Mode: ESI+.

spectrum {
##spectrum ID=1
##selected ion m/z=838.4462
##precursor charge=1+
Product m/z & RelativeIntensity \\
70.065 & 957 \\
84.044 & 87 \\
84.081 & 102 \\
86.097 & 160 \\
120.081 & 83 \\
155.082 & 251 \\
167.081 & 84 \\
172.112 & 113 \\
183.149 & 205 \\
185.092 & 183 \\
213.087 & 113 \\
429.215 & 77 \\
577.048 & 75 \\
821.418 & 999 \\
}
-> Likely formula C41H56N8O10 ([M+NH4]+, ion C41H60N9O10+). Estimated probability 0.96. Retention 324 s.
Annotated peaks: 70.065 = C4H8N+; 84.044 = C4H6NO+; 84.081 = C5H10N+; 86.097 = C5H12N+; 120.081 = C8H10N+; 155.082 = C7H11N2O2+; 167.081 = C8H11N2O2+; 172.112 = C12H14N+; 183.149 = C10H19N2O+; 185.092 = C8H13N2O3+; 429.215 = C23H25N8O+; 821.418 = C41H57N8O10+ loss of NH3

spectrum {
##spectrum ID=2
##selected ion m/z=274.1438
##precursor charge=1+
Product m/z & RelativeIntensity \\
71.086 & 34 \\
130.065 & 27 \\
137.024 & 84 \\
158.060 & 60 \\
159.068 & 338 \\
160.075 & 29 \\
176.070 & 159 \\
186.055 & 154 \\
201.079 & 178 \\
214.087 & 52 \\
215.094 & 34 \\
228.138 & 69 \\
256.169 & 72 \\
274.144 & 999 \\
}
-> Likely formula C16H19NO3 ([M+H]+, ion C16H20NO3+). Estimated probability 0.97. Retention 325 s.
Ranked candidates for C16H19NO3 [M+H]+: CCCCCC(=O)Cc1cc(=O)c2ccccc2n1O (in silico): 0.10; something else: 0.90
Annotated peaks: 71.086 = C5H11+; 130.065 = C9H8N+; 137.024 = C7H5O3+; 158.060 = C10H8NO+; 159.068 = C10H9NO+•; 160.075 = C10H10NO+; 176.070 = C10H10NO2+ loss of C6H10O; 186.055 = C11H8NO2+ loss of C5H12O; 201.079 = C12H11NO2+•; 214.087 = C13H12NO2+ loss of C3H8O; 228.138 = C15H18NO+ loss of CH2O2; 274.144 = precursor

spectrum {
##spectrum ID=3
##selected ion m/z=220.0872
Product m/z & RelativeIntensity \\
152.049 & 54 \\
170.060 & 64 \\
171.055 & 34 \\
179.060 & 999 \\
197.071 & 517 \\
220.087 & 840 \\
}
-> No annotation. Retention 326 s.

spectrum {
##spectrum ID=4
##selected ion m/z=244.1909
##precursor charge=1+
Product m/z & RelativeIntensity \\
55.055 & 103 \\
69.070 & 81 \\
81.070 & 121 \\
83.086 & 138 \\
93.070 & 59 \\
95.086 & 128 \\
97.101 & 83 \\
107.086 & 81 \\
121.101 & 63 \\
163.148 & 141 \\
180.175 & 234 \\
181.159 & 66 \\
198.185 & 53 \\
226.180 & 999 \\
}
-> Likely formula C13H25NO3 ([M+H]+, ion C13H26NO3+). Estimated probability 0.98. Retention 329 s.
Ranked candidates for C13H25NO3 [M+H]+: 13-amino-13-oxotridecanoic acid, NC(=O)CCCCCCCCCCCC(=O)O (in silico): 0.21; something else: 0.79
Annotated peaks: 55.055 = C4H7+; 69.070 = C5H9+; 81.070 = C6H9+; 83.086 = C6H11+; 93.070 = C7H9+; 95.086 = C7H11+; 97.101 = C7H13+; 107.086 = C8H11+; 121.101 = C9H13+; 163.148 = C12H19+ loss of CH7NO3; 180.175 = C12H22N+ loss of CH2O2 + H2O; 181.159 = C12H21O+ loss of CH5NO2; 198.185 = C12H24NO+ loss of CH2O2; 226.180 = C13H24NO2+ loss of H2O

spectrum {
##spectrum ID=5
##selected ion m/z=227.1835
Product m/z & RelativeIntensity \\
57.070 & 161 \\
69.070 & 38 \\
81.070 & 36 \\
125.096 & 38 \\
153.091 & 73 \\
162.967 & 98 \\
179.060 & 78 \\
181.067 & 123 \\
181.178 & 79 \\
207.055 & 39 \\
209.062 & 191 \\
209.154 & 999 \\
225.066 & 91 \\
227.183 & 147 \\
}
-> No annotation. Retention 329 s.

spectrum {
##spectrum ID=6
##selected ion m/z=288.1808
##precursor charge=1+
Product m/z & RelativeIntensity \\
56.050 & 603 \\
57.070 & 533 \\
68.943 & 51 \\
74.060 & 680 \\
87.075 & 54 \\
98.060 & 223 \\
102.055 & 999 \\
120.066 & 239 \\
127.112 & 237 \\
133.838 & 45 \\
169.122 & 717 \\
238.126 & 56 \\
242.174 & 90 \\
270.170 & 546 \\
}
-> Likely formula C14H25NO5 ([M+H]+, ion C14H26NO5+). Estimated probability 0.99. Retention 331 s.
Ranked candidates for C14H25NO5 [M+H]+: 4-hydroxy-2-(3-oxodecanoylamino)butanoic acid, CCCCCCCC(=O)CC(=O)NC(CCO)C(=O)O (in silico): 0.10; something else: 0.90
Annotated peaks: 56.050 = C3H6N+; 57.070 = C4H9+; 74.060 = C3H8NO+; 98.060 = C5H8NO+; 102.055 = C4H8NO2+; 120.066 = C4H10NO3+; 127.112 = C8H15O+; 169.122 = C10H17O2+; 270.170 = C14H24NO4+ loss of H2O

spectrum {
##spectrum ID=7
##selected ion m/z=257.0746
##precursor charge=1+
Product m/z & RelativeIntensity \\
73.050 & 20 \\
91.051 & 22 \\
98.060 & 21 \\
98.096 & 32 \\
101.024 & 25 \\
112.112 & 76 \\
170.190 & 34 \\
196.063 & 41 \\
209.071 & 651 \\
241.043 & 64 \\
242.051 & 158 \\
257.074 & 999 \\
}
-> Likely formula C14H12N2OS ([M+H]+, ion C14H13N2OS+). Estimated probability 0.96. Retention 334 s.
Annotated peaks: 209.071 = C13H9N2O+ loss of CH4S; 241.043 = C13H9N2OS+ loss of CH4; 242.051 = C13H10N2OS+•; 257.074 = precursor

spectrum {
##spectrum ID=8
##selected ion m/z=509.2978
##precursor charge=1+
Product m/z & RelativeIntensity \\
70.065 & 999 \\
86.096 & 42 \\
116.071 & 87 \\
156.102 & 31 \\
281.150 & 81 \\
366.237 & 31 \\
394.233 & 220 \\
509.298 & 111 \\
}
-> Likely formula C25H40N4O7 ([M+H]+, ion C25H41N4O7+). Estimated probability 0.93. Retention 337 s.
Annotated peaks: 70.065 = C4H8N+; 86.096 = C5H12N+; 116.071 = C5H10NO2+; 281.150 = C14H21N2O4+; 394.233 = C20H32N3O5+; 509.298 = precursor

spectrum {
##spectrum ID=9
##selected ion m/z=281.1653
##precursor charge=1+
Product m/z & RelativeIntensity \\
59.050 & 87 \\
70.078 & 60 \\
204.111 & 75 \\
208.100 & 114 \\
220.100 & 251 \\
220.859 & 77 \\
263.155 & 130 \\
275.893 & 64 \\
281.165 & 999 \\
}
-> Likely formula C18H20N2O ([M+H]+, ion C18H21N2O+). Estimated probability 0.89. Retention 338 s.
Annotated peaks: 59.050 = C3H7O+; 208.100 = C14H12N2+•; 220.100 = C15H12N2+•; 263.155 = C18H19N2+ loss of H2O; 281.165 = precursor

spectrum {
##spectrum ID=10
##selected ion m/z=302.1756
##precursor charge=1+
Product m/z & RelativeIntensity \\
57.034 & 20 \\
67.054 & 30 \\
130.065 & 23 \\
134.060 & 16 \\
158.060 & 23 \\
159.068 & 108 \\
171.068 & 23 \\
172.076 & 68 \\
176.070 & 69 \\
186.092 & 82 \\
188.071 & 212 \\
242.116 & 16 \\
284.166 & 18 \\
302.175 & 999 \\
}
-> Likely formula C18H23NO3 ([M+H]+, ion C18H24NO3+). Class: Quinolines and derivatives. Estimated probability 0.97. Retention 339 s.
Ranked candidates for C18H23NO3 [M+H]+: CCCCCC(=O)CCCc1cc(=O)c2ccccc2n1O (in silico): 0.10; something else: 0.90
Annotated peaks: 57.034 = C3H5O+; 67.054 = C5H7+; 130.065 = C9H8N+; 134.060 = C8H8NO+; 158.060 = C10H8NO+; 159.068 = C10H9NO+•; 171.068 = C11H9NO+•; 172.076 = C11H10NO+; 176.070 = C10H10NO2+; 186.092 = C12H12NO+; 188.071 = C11H10NO2+; 302.175 = precursor

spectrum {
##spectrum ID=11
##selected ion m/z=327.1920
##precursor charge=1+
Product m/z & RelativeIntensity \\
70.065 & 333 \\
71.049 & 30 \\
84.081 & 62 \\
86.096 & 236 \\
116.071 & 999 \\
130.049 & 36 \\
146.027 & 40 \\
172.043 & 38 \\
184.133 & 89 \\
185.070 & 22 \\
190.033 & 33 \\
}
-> Likely formula C16H26N2O5 ([M+H]+, ion C16H27N2O5+). Estimated probability 0.99. Retention 340 s.
Annotated peaks: 70.065 = C4H8N+; 84.081 = C5H10N+; 86.096 = C5H12N+; 116.071 = C5H10NO2+; 184.133 = C10H18NO2+

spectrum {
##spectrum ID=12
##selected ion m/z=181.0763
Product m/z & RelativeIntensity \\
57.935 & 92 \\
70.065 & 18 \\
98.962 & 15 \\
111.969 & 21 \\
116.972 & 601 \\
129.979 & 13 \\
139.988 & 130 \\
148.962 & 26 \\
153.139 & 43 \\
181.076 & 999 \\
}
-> Unassigned. Retention 343 s.

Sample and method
Organism or sample type: Pseudomonas aeruginosa
Instrument: Q Exactive
Preparation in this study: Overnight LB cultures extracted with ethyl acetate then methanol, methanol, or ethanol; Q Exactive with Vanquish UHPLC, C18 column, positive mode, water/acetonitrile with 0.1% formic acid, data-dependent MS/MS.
Health: cystic fibrosis clinical isolate
Extract: ethanol
Medium: Lysogeny Broth (LB)
Strain: isolate VVP3
Material: culture
Project: P aeruginosa specialized metabolome
